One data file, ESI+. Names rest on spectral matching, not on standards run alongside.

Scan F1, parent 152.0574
80.024 / 25, 107.035 / 87 = C4H3N4+ loss of CH3NO, 110.034 / 206 = C4H4N3O+ loss of CH2N2, 111.036 / 19, 128.045 / 25, 134.048 / 48 = C5H4N5+ loss of H2O, 135.030 / 999 = C5H3N4O+ loss of NH3, 136.034 / 92, 152.057 / 142 = C5H6N5O+ precursor
Composition C5H6N5O+; not identified further. Likely class: Imidazopyrimidines. Possibly formed in the source. Elutes at 0.3 min.

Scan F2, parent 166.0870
77.040 / 42, 79.055 / 26 = C6H7+ (piece *c1ccccc1), 81.035 / 15, 84.960 / 60, 91.055 / 103 = C7H7+ benzyl/tropylium, 93.070 / 40 = C7H9+ (piece *Cc1ccccc1), 95.050 / 27 = C6H7O+ loss of C3H5NO, 102.047 / 16, 103.055 / 765 = C8H7+ loss of CH5NO2, 104.056 / 37, 105.046 / 24, 107.050 / 30 = C7H7O+ loss of C2H5NO, 120.081 / 999 = C8H10N+ phenylalanine immonium, 121.085 / 96
Putatively Phenylalanine (C9H11NO2, [M+H]+): NC(Cc1ccccc1)C(=O)O. Belongs to Organic acids and derivatives / Carboxylic acids and derivatives. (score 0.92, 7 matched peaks). Elutes at 0.4 min.

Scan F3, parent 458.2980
72.082 / 257 = C4H10N+, 83.061 / 166 = C4H7N2+, 84.045 / 89 = C4H6NO+, 84.082 / 109 = C5H10N+, 86.098 / 122 = C5H12N+, 101.070 / 86, 110.072 / 87 = C5H8N3+, 129.103 / 114 = C6H13N2O+, 132.104 / 82 = C6H14NO2+, 138.090 / 199, 155.119 / 257 = C8H15N2O+, 182.131 / 849 = C9H16N3O+, 183.114 / 894 = C9H15N2O2+, 200.140 / 999 = C9H18N3O2+, 201.143 / 122, 210.123 / 311 = C10H16N3O2+, 215.143 / 114 = C15H19O+, 228.134 / 199 = C10H18N3O3+
C21H40N5O6+; most likely C21H39N5O6 as [M+H]+. No structure assigned. Elutes at 3.0 min.
Possible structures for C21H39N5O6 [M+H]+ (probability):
  CC(C)CC(NC(=O)C(NC(=O)C(NC(=O)C(N)CCC(N)=O)C(C)C)C(C)C)C(=O)O (in silico): 11%
  CCC(C)C(NC(=O)C(NC(=O)C(NC(=O)C(N)CCC(N)=O)C(C)C)C(C)C)C(=O)O (in silico): 7%
  not listed: 82%

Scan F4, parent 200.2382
114.132 / 8, 116.144 / 201 = C7H18N+ loss of C6H12, 117.147 / 18, 200.238 / 999 = C13H30N+ precursor
Composition C13H30N+; not identified further. Likely class: Organonitrogen compounds. Elutes at 4.5 min.

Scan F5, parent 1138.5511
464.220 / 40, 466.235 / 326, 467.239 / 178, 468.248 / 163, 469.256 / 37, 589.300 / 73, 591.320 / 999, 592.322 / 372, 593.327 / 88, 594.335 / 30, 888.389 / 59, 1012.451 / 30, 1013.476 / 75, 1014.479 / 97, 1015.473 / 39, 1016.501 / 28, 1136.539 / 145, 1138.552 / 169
Unknown. Elutes at 5.3 min.

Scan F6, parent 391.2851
119.086 / 79 = C9H11+, 133.102 / 96 = C10H13+, 145.102 / 563 = C11H13+, 147.117 / 136 = C11H15+, 149.133 / 202 = C11H17+, 159.117 / 131 = C12H15+, 161.133 / 96 = C12H17+, 199.149 / 185 = C15H19+ loss of C9H20O4, 201.165 / 167 = C15H21+ loss of C9H18O4, 213.165 / 141 = C16H21+ loss of C8H18O4, 215.180 / 175 = C16H23+ loss of C8H16O4, 227.180 / 107 = C17H23+ loss of C7H16O4, 309.258 / 999 = C23H33+ loss of CH6O4, 310.261 / 242, 319.243 / 91 = C24H31+ loss of H8O4, 337.254 / 205 = C24H33O+ loss of 3 H2O, 355.263 / 463 = C24H35O2+ loss of 2 H2O, 356.266 / 135
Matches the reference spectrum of 12-Ketolithocholic acid. Formula C24H38O4, ion [M+H]+, structure CC(CCC(=O)O)C1CCC2C3CCC4CC(O)CCC4(C)C3CC(=O)C12C. Class: Lipids and lipid-like molecules / Steroids and steroid derivatives. Elutes at 5.6 min.

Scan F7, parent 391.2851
107.086 / 129 = C8H11+, 119.087 / 128 = C9H11+, 133.102 / 120 = C10H13+, 145.102 / 706 = C11H13+, 147.117 / 188 = C11H15+, 149.134 / 250 = C11H17+, 159.117 / 140 = C12H15+, 161.132 / 146 = C12H17+, 185.133 / 107 = C14H17+, 199.149 / 290 = C15H19+ loss of C9H20O4, 201.165 / 195 = C15H21+ loss of C9H18O4, 213.164 / 176 = C16H21+ loss of C8H18O4, 215.180 / 238 = C16H23+ loss of C8H16O4, 227.181 / 167 = C17H23+ loss of C7H16O4, 309.259 / 999 = C23H33+ loss of CH6O4, 310.262 / 243, 337.253 / 191 = C24H33O+ loss of 3 H2O, 355.264 / 451 = C24H35O2+ loss of 2 H2O
12-Ketolithocholic acid, C24H38O4, [M+H]+, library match (level 2). SMILES CC(CCC(=O)O)C1CCC2C3CCC4CC(O)CCC4(C)C3CC(=O)C12C. Elutes at 5.6 min.

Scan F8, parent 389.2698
93.071 / 126 = C7H9+, 107.087 / 142 = C8H11+, 133.101 / 144 = C10H13+, 145.102 / 476 = C11H13+, 147.117 / 722 = C11H15+, 148.121 / 136, 157.102 / 145 = C12H13+, 159.117 / 223 = C12H15+, 161.134 / 154 = C12H17+, 197.135 / 152 = C15H17+ loss of C9H20O4, 199.148 / 175 = C15H19+ loss of C9H18O4, 213.163 / 244 = C16H21+ loss of C8H16O4, 307.245 / 205 = C23H31+ loss of CH6O4, 325.254 / 999 = C23H33O+ loss of CH2O2 + H2O, 326.256 / 174, 335.240 / 181 = C24H31O+ loss of 3 H2O, 353.249 / 184 = C24H33O2+ loss of 2 H2O, 371.258 / 178 = C24H35O3+ loss of H2O
Composition C24H37O4+; not identified further. Elutes at 5.7 min.

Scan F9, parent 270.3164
102.129 / 69 = C6H16N+ loss of C12H24, 158.192 / 67 = C10H24N+ loss of C8H16, 184.205 / 50, 186.223 / 730 = C12H28N+ loss of C6H12, 187.226 / 112, 270.316 / 999 = C18H40N+ precursor
Composition C18H40N+; not identified further. Likely class: Organonitrogen compounds. Elutes at 5.8 min.

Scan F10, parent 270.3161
102.128 / 36 = C6H16N+ loss of C12H24, 184.208 / 54 = C12H26N+ loss of C6H14, 186.223 / 356 = C12H28N+ loss of C6H12, 187.226 / 37, 270.316 / 999 = C18H40N+ precursor
Composition C18H40N+; not identified further. Likely class: Organonitrogen compounds. Elutes at 5.9 min.

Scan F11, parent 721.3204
98.007 / 26, 140.054 / 247 = C7H10NS+ (piece *Cc1csc(C(C)C)n1), 141.057 / 27, 171.096 / 473 = C8H15N2S+ (piece *N(C)Cc1csc(C(C)C)n1), 172.099 / 57, 197.075 / 577 = C9H13N2OS+ (piece *C(=O)N(C)Cc1csc(C(C)C)n1), 198.077 / 68, 250.162 / 51, 268.148 / 999 = C13H22N3OS+ (piece *C(NC(=O)N(C)Cc1csc(C(C)C)n1)C(C)C), 269.151 / 170, 270.146 / 57 = C12H20N3O4+, 296.143 / 473, 297.146 / 80, 347.159 / 24, 365.171 / 22, 426.185 / 129, 427.187 / 40, 507.240 / 32
[M+H]+, C37H48N6O5S2, CC(C)c1nc(CN(C)C(=O)NC(C(=O)NC(Cc2ccccc2)CC(O)C(Cc2ccccc2)NC(=O)OCc2cncs2)C(C)C)cs1, Ritonavir [level 2]. Belongs to Carboxylic acids and derivatives. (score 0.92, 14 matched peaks). Elutes at 6.0 min.

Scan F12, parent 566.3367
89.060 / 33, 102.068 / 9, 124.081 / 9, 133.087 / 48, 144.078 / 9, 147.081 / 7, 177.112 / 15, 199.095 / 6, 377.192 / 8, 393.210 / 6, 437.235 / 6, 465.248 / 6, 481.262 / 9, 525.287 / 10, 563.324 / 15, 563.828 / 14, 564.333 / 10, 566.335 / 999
Unassigned. Elutes at 6.2 min.

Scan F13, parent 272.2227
67.054 / 41 = C5H7+, 71.085 / 49 = C5H11+, 79.056 / 19, 81.071 / 100 = C6H9+ loss of C9H21NO3, 83.086 / 16, 85.102 / 19, 90.055 / 999 = C3H8NO2+ loss of C12H22O, 91.060 / 30, 95.087 / 193 = C7H11+ loss of C8H19NO3, 109.103 / 113 = C8H13+ loss of C7H17NO3, 123.116 / 21, 165.164 / 20, 183.175 / 25, 187.225 / 28, 270.316 / 111
Composition C15H30NO3+; not identified further. Likely class: Carboxylic acids and derivatives. Elutes at 6.2 min.

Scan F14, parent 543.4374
85.102 / 21, 90.056 / 999 = C3H8NO2+, 91.059 / 38, 95.086 / 35, 109.102 / 36, 123.117 / 12, 165.165 / 13, 183.175 / 129 = C12H23O+, 184.179 / 16, 254.212 / 16, 272.223 / 884 = C15H30NO3+, 273.226 / 159, 274.229 / 15
Composition C30H59N2O6+; not identified further. Likely class: Carboxylic acids and derivatives. Elutes at 6.2 min.

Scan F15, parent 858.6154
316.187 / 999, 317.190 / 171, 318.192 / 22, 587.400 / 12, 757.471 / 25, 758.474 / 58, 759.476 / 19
Unassigned. Elutes at 6.3 min.

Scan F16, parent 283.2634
69.071 / 302 = C5H9+, 79.054 / 230 = C6H7+, 81.071 / 561 = C6H9+, 83.086 / 556 = C6H11+, 93.070 / 825 = C7H9+ loss of C11H26O2, 95.085 / 848 = C7H11+ loss of C11H24O2, 97.065 / 454 = C6H9O+ loss of C12H26O, 97.101 / 650 = C7H13+ loss of C11H22O2, 107.086 / 767 = C8H11+ loss of C10H24O2, 109.101 / 272 = C8H13+ loss of C10H22O2, 111.080 / 252 = C7H11O+ loss of C11H24O, 121.102 / 745 = C9H13+ loss of C9H22O2, 135.117 / 999 = C10H15+ loss of C8H20O2, 139.112 / 322 = C9H15O+ loss of C9H20O, 149.133 / 728 = C11H17+ loss of C7H18O2, 153.127 / 307 = C10H17O+ loss of C8H18O, 163.148 / 496, 177.164 / 264
C18H35O2+; most likely C18H34O2 as [M+H]+. No structure assigned. Likely class: Fatty Acyls. Elutes at 7.0 min.

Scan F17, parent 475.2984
80.949 / 26, 147.119 / 30, 250.945 / 24, 251.048 / 999 = C12H12O4P+, 252.054 / 176, 307.110 / 966 = C16H20O4P+ loss of C12H24, 307.181 / 25, 308.114 / 164, 363.174 / 759 = C20H28O4P+ loss of C8H16, 364.179 / 148, 365.175 / 50, 419.235 / 67 = C24H36O4P+ loss of C4H8, 475.305 / 143 = C28H44O4P+ precursor
C28H44O4P+; most likely C28H43O4P as [M+H]+. No structure assigned. Likely class: Organic phosphoric acids and derivatives. Elutes at 7.8 min.
Possible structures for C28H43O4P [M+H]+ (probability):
  bis(2,4-ditert-butylphenyl) hydrogen phosphate, CC(C)(C)c1ccc(OP(=O)(O)Oc2ccc(C(C)(C)C)cc2C(C)(C)C)c(C(C)(C)C)c1: 30%
  bis(2,6-ditert-butylphenyl) hydrogen phosphate, CC(C)(C)c1cccc(C(C)(C)C)c1OP(=O)(O)Oc1c(C(C)(C)C)cccc1C(C)(C)C: 7%
  CC(C)(C)CC(C)(C)c1ccc(OP(=O)(O)Oc2ccc(C(C)(C)CC(C)(C)C)cc2)cc1: 4%
  bis(3,5-ditert-butylphenyl) hydrogen phosphate, CC(C)(C)c1cc(OP(=O)(O)Oc2cc(C(C)(C)C)cc(C(C)(C)C)c2)cc(C(C)(C)C)c1: 3%
  not listed: 56%

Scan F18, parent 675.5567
109.101 / 64 = C8H13+, 161.133 / 67 = C12H17+, 163.147 / 95, 195.138 / 75 = C12H19O2+, 201.164 / 116 = C15H21+, 209.154 / 70 = C13H21O2+, 215.184 / 84, 243.207 / 57, 247.242 / 53 = C18H31+, 261.187 / 70 = C17H25O2+, 265.257 / 96, 283.267 / 99 = C18H35O2+, 311.274 / 110 = C23H35+, 339.268 / 132 = C24H35O+, 340.270 / 54, 342.777 / 103, 357.279 / 999 = C24H37O2+, 358.284 / 147
Composition C42H75O6+; not identified further. Likely class: Steroids and steroid derivatives. Elutes at 9.6 min.

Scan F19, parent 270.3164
184.210 / 49, 186.224 / 248 = C12H28N+ loss of C6H12, 187.226 / 58, 270.316 / 999 = C18H40N+ precursor
Composition C18H40N+; not identified further. Likely class: Organonitrogen compounds. Elutes at 10.1 min.

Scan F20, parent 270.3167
184.208 / 52 = C12H26N+ loss of C6H14, 186.221 / 446 = C12H28N+ loss of C6H12, 187.223 / 46, 188.232 / 33, 270.317 / 999 = C18H40N+ precursor
Composition C18H40N+; not identified further. Likely class: Organonitrogen compounds. Elutes at 10.6 min.

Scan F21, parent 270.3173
100.076 / 74, 102.128 / 99 = C6H16N+ loss of C12H24, 158.188 / 68, 186.223 / 511 = C12H28N+ loss of C6H12, 231.134 / 54, 270.317 / 999 = C18H40N+ precursor
Composition C18H40N+; not identified further. Likely class: Organonitrogen compounds. Elutes at 11.1 min.

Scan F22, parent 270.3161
102.091 / 45, 184.210 / 58, 186.222 / 460 = C12H28N+ loss of C6H12, 187.227 / 94, 254.248 / 61, 270.317 / 999 = C18H40N+ precursor
Composition C18H40N+; not identified further. Likely class: Organonitrogen compounds. Elutes at 11.1 min.

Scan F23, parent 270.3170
102.127 / 23 = C6H16N+ loss of C12H24, 108.065 / 24, 148.093 / 24, 158.190 / 48 = C10H24N+ loss of C8H16, 184.208 / 20 = C12H26N+ loss of C6H14, 186.223 / 334 = C12H28N+ loss of C6H12, 187.223 / 38, 230.138 / 39, 231.133 / 22, 254.250 / 21, 270.317 / 999 = C18H40N+ precursor
Composition C18H40N+; not identified further. Likely class: Organonitrogen compounds. Elutes at 12.1 min.

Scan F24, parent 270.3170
85.102 / 22 = C6H13+ loss of C12H27N, 102.128 / 33 = C6H16N+ loss of C12H24, 148.087 / 29, 158.191 / 19 = C10H24N+ loss of C8H16, 184.207 / 37 = C12H26N+ loss of C6H14, 186.222 / 357 = C12H28N+ loss of C6H12, 187.226 / 30, 230.135 / 19, 254.244 / 26, 256.266 / 16, 270.316 / 999 = C18H40N+ precursor
Composition C18H40N+; not identified further. Likely class: Organonitrogen compounds. Elutes at 12.1 min.

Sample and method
Sample origin: Homo sapiens
Instrument: maXis
Preparation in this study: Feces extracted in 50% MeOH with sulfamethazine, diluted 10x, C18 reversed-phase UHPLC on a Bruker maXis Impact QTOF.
Extract: 50% methanol
Treatment: no buffer
Material: feces
Method: C18 RP-UHPLC, Bruker maXis Impact
Clinical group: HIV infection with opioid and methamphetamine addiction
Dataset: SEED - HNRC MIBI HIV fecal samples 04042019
